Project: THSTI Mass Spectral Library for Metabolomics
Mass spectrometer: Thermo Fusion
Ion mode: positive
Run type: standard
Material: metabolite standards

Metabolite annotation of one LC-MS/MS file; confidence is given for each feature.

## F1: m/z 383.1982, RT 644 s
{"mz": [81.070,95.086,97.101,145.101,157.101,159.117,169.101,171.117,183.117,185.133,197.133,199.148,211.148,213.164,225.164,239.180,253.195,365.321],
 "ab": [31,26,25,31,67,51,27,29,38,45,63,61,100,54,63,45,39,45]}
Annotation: Formula only (level 4): C22H32O3, [M+K]+.

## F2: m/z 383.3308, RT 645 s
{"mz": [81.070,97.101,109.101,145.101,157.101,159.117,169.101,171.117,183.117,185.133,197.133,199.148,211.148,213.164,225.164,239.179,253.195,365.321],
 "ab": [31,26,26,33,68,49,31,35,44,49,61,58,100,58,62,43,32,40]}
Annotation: Ion formula C27H43O+; adduct and structure open. Likely class: Steroids and steroid derivatives. (p = 1.00).
Candidates, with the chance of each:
- 0.08 CC(C)CCCC(C)C1CC=C2C3=C(CCC21C)C1(C)CCC(O)CC1=CC3 as [M+H]+
- 0.06 CC(C)CCCC(C)C1CCC2C3C(O)C=C4CC(O)CCC4(C)C3CC(O)C12C as [M+H-2H2O]+
- 0.86 something else

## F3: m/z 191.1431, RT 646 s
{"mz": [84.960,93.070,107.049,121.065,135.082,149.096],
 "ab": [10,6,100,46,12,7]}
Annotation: Ion formula C13H19O+; adduct and structure open. (p = 1.00)

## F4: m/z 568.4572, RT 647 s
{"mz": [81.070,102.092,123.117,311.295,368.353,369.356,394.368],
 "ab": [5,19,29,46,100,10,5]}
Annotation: Ion formula C33H62NO6+; adduct and structure open. Likely class: Fatty Acyls. (p = 0.99)

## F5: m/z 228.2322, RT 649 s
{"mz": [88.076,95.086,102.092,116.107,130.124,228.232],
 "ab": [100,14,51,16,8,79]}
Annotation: Ion formula C14H30NO+; adduct and structure open. Likely class: Fatty Acyls. (p = 1.00)

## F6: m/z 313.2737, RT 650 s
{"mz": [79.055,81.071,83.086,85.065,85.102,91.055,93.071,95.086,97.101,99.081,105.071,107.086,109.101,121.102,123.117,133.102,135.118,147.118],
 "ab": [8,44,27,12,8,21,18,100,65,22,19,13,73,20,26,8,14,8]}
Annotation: Ion formula C19H37O3+; adduct and structure open. Likely class: Fatty Acyls. (p = 1.00)

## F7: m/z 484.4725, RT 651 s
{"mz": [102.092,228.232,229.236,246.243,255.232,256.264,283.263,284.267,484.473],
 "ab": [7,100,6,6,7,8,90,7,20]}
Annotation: Ion formula probably C30H62NO3+. Likely class: Fatty Acyls. (p = 0.84).
Candidates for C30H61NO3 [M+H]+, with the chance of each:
- 0.10 CCCCCCCCCCCCCCCC(=O)OCCN(CCO)CCCCCCCCCC (in silico)
- 0.90 something else

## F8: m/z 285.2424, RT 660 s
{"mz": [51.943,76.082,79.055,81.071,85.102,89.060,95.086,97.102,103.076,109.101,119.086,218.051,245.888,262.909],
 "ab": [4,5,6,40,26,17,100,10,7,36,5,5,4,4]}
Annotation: Ion formula C17H33O3+; adduct and structure open. (p = 1.00)

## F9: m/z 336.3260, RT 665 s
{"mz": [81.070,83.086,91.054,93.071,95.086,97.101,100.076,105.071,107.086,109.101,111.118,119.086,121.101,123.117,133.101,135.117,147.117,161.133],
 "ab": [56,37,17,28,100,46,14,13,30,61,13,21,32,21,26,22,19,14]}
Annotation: Likely formula C22H41NO ([M+H]+, ion C22H42NO+). (p = 0.93)

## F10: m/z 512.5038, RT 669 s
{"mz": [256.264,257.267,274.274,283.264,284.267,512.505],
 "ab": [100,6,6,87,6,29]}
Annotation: Ion formula C32H66NO3+; adduct and structure open. Likely class: Fatty Acyls. (p = 0.94)

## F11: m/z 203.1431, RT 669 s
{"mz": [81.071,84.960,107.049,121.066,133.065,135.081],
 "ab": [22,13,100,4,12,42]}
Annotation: Ion formula C14H19O+; adduct and structure open. (p = 1.00)

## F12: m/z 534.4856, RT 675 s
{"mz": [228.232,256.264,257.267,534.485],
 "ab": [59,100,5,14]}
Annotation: Ion formula C32H65NNaO3+; adduct and structure open. Another ion of the same compound would help confirm this. (p = 0.92)
